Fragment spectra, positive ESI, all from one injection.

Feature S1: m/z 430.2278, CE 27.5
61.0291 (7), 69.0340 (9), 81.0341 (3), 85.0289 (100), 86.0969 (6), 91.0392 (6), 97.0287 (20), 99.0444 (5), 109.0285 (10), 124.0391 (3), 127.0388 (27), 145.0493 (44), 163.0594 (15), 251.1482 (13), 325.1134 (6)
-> C17H36NO11+; most likely C17H32O11 as [M+NH4]+. No structure assigned. Likely class: Fatty Acyls. Estimated probability 0.92.
Annotated peaks: 61.0291 C2H5O2+; 69.0340 C4H5O+; 85.0289 C4H5O2+; 91.0392 C3H7O3+; 97.0287 C5H5O2+; 99.0444 C5H7O2+; 109.0285 C6H5O2+; 127.0388 C6H7O3+; 145.0493 C6H9O4+; 163.0594 C6H11O5+; 251.1482 C11H23O6+
Ranked candidates for C17H32O11 [M+NH4]+: 6% CCCCCOC1OC(CO)C(OC2OC(CO)C(O)C(O)C2O)C(O)C1O; 4% CCCC(C)OC1OC(COC2OC(CO)C(O)C(O)C2O)C(O)C(O)C1O; 3% Isopentyl gentiobioside, CC(C)CCOC1OC(COC2OC(CO)C(O)C(O)C2O)C(O)C(O)C1O; 87% not listed

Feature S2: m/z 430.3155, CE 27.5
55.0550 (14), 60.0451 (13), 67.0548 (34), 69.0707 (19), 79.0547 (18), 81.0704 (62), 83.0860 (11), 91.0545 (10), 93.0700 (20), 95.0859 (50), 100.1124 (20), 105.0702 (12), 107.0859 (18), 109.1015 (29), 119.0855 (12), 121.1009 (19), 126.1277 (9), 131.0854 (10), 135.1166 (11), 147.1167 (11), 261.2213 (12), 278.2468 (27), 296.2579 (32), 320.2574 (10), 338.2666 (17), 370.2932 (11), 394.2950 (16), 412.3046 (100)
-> C23H44NO6+; most likely C23H43NO6 as [M+H]+. No structure assigned. Estimated probability 0.74.
Annotated peaks: 55.0550 C4H7+; 60.0451 C2H6NO+; 67.0548 C5H7+; 69.0707 C5H9+; 79.0547 C6H7+; 81.0704 C6H9+; 83.0860 C6H11+; 91.0545 C7H7+; 93.0700 C7H9+; 95.0859 C7H11+; 100.1124 C6H14N+; 105.0702 C8H9+; 107.0859 C8H11+; 109.1015 C8H13+; 119.0855 C9H11+; 121.1009 C9H13+; 126.1277 C8H16N+; 131.0854 C10H11+; 135.1166 C10H15+; 147.1167 C11H15+; 296.2579 C18H34NO2+; 320.2574 C20H34NO2+; 394.2950 C23H40NO4+; 412.3046 C23H42NO5+

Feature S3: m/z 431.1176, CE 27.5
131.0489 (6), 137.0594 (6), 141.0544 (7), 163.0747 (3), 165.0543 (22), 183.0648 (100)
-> The ion is C18H23O12+. Likely class: Organooxygen compounds. Estimated probability 0.99.
Annotated peaks: 131.0489 C9H7O+; 137.0594 C8H9O2+; 141.0544 C7H9O3+; 165.0543 C9H9O3+; 183.0648 C9H11O4+

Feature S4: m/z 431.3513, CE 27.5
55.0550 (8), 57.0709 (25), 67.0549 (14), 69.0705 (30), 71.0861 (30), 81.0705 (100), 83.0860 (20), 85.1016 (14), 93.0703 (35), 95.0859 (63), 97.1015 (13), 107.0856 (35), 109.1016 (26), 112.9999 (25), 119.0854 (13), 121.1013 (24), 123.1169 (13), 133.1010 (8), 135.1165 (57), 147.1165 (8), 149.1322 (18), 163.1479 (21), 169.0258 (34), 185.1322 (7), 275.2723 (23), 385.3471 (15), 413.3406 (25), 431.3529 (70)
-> The ion is C28H47O3+. Estimated probability 1.00.
Annotated peaks: 55.0550 C4H7+; 57.0709 C4H9+; 67.0549 C5H7+; 69.0705 C5H9+; 71.0861 C5H11+; 81.0705 C6H9+; 83.0860 C6H11+; 85.1016 C6H13+; 93.0703 C7H9+; 95.0859 C7H11+; 97.1015 C7H13+; 107.0856 C8H11+; 109.1016 C8H13+; 119.0854 C9H11+; 121.1013 C9H13+; 123.1169 C9H15+; 133.1010 C10H13+; 135.1165 C10H15+; 147.1165 C11H15+; 149.1322 C11H17+; 163.1479 C12H19+; 185.1322 C14H17+; 385.3471 C27H45O+; 413.3406 C28H45O2+; 431.3529 C28H47O3+ precursor

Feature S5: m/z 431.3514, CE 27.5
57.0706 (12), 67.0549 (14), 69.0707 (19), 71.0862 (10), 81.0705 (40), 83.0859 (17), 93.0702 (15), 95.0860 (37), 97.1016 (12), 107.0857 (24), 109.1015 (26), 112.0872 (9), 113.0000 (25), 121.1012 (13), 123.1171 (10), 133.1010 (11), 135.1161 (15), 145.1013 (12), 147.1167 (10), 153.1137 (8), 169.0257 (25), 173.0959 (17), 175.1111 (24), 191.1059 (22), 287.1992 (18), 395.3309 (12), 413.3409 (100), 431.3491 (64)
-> Level 3: related to the [M+H-H2O]+ ion of cholestan-6-oxo-3,5-diol (LMST01010126), CC(C)CCCC(C)C1CCC2C3CC(=O)C4(O)CC(O)CCC4(C)C3CCC12C, with +CH2O (+30.0106 Da). (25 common, 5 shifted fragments) That gives C28H47O3+. Treat the relationship as a lead only.
Annotated peaks: 57.0706 C4H9+; 67.0549 C5H7+; 69.0707 C5H9+; 71.0862 C5H11+; 81.0705 C6H9+; 83.0859 C6H11+; 93.0702 C7H9+; 95.0860 C7H11+; 97.1016 C7H13+; 107.0857 C8H11+; 109.1015 C8H13+; 121.1012 C9H13+; 123.1171 C9H15+; 133.1010 C10H13+; 135.1161 C10H15+; 145.1013 C11H13+; 147.1167 C11H15+; 173.0959 C12H13O+; 175.1111 C12H15O+; 395.3309 C28H43O+; 413.3409 C28H45O2+; 431.3491 C28H47O3+ precursor

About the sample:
Source given for the study: Oryza sativa
Instrument: Q Exactive
Dataset: Reference metabolome of Oryza sativa, several tissues, redundant spectra removed
